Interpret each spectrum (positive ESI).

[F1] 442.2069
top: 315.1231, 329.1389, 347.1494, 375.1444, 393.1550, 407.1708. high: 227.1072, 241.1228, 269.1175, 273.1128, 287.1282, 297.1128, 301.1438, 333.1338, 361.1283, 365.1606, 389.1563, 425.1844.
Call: Likely formula C21H28O9 ([M+NH4]+, ion C21H32NO9+). (p = 0.96). It comes off at 407 s.
Assigned peaks: 227.1072 C15H15O2+; 241.1228 C16H17O2+; 297.1128 C18H17O4+; 301.1438 C18H21O4+; 315.1231 C18H19O5+; 329.1389 C19H21O5+; 333.1338 C18H21O6+; 347.1494 C19H23O6+; 361.1283 C19H21O7+; 365.1606 C19H25O7+; 375.1444 C20H23O7+; 393.1550 C20H25O8+; 407.1708 C21H27O8+

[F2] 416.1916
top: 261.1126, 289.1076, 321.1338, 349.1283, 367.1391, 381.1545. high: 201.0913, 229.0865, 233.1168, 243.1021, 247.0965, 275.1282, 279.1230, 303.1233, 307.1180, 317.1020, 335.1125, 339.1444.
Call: Likely formula C19H26O9 ([M+NH4]+, ion C19H30NO9+). (p = 0.97). It comes off at 408 s.
Assigned peaks: 201.0913 C13H13O2+; 275.1282 C16H19O4+; 279.1230 C15H19O5+; 289.1076 C16H17O5+; 303.1233 C17H19O5+; 307.1180 C16H19O6+; 317.1020 C17H17O6+; 321.1338 C17H21O6+; 335.1125 C17H19O7+; 339.1444 C17H23O7+; 349.1283 C18H21O7+; 367.1391 C18H23O8+; 381.1545 C19H25O8+

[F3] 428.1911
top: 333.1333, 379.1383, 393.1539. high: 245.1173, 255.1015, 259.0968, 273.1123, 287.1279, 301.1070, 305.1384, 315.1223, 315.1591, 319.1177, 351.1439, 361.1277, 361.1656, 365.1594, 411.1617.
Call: Likely formula C20H26O9 ([M+NH4]+, ion C20H30NO9+). (p = 0.99). It comes off at 407 s.
Assigned peaks: 245.1173 C15H17O3+; 287.1279 C17H19O4+; 301.1070 C17H17O5+; 305.1384 C17H21O5+; 315.1223 C18H19O5+; 315.1591 C19H23O4+; 319.1177 C17H19O6+; 333.1333 C18H21O6+; 351.1439 C18H23O7+; 361.1277 C19H21O7+; 365.1594 C19H25O7+; 379.1383 C19H23O8+; 393.1539 C20H25O8+

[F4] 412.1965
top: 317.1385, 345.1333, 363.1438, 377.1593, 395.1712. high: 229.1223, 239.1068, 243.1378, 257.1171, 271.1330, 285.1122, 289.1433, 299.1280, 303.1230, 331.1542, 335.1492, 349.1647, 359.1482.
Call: Composition C20H30NO8+; not identified further. (p = 1.00). It comes off at 405 s.
Assigned peaks: 229.1223 C15H17O2+; 243.1378 C16H19O2+; 271.1330 C17H19O3+; 285.1122 C17H17O4+; 289.1433 C17H21O4+; 299.1280 C18H19O4+; 303.1230 C17H19O5+; 317.1385 C18H21O5+; 331.1542 C19H23O5+; 335.1492 C18H23O6+; 345.1333 C19H21O6+; 349.1647 C19H25O6+; 363.1438 C19H23O7+; 377.1593 C20H25O7+; 395.1712 C20H27O8+

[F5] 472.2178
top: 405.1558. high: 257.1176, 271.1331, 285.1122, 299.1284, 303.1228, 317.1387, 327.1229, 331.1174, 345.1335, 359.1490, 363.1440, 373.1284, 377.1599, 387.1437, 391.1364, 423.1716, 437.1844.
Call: Likely formula C22H30O10 ([M+NH4]+, ion C22H34NO10+). (p = 0.97). It comes off at 407 s.
Assigned peaks: 257.1176 C16H17O3+; 327.1229 C19H19O5+; 345.1335 C19H21O6+; 359.1490 C20H23O6+; 363.1440 C19H23O7+; 373.1284 C20H21O7+; 377.1599 C20H25O7+; 387.1437 C21H23O7+; 405.1558 C21H25O8+

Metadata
Source given for the study: environmental samples
Mass spectrometer: Q Exactive
Preparation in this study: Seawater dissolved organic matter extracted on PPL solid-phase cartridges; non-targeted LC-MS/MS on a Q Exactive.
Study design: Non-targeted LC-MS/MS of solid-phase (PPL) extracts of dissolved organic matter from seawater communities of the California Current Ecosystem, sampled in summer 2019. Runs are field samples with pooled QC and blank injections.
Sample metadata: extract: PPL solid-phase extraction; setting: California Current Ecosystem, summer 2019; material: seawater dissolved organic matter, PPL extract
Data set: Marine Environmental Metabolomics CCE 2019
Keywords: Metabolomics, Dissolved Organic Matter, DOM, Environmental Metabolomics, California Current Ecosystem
